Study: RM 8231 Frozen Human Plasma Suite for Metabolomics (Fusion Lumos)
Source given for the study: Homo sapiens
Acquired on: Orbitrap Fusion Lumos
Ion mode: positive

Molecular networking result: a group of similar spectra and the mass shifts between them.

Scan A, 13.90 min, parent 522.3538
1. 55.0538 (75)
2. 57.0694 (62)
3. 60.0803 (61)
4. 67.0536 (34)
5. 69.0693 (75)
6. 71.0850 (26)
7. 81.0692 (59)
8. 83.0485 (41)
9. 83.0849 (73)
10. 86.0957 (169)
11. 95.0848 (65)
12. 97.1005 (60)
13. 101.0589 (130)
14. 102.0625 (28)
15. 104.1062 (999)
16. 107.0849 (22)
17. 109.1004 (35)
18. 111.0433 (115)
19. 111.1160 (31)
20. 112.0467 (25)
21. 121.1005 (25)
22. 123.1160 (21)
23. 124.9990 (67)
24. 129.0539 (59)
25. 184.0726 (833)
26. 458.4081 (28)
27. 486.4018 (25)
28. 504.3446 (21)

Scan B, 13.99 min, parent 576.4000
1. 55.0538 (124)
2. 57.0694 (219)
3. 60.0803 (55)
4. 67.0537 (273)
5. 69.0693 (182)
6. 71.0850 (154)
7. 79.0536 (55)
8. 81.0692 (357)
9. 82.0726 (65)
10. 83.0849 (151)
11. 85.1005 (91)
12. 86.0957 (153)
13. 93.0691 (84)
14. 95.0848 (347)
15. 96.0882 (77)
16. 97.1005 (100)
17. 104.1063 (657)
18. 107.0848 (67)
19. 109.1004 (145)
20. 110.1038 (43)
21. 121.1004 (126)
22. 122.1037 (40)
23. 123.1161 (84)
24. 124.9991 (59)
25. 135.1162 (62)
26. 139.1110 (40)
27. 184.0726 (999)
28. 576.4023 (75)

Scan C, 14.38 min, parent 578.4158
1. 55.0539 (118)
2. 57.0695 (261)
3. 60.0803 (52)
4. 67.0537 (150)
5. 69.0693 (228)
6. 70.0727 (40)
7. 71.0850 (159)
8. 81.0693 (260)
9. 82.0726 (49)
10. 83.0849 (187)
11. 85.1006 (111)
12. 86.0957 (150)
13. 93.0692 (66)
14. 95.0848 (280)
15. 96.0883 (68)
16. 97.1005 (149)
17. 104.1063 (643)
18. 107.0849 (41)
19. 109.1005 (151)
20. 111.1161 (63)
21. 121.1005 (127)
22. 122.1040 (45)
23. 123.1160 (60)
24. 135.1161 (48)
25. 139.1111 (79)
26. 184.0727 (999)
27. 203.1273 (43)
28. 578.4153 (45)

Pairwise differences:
B to C: +2.0158, +H2
A to C: +56.0620, +C4H8

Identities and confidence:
B: Main product ions: 184.0726 C5H15NO4P+, 104.1063 C5H14NO+, 95.0848 C7H11+, 81.0692 C6H9+, 67.0537 C5H7+, 57.0694 C4H9+. [M+H]+ of LPC 22:2, C30H58NO7P (rule-based lipid annotation).
C: Fragments are those of a lysophosphatidylcholine. Mass fits LPC 22:1, C30H60NO7P, as [M+H]+.
A: lysophosphatidylcholine; LPC 18:1; C26H52NO7P; [M+H]+. The chain is known only by its carbons and double bonds.
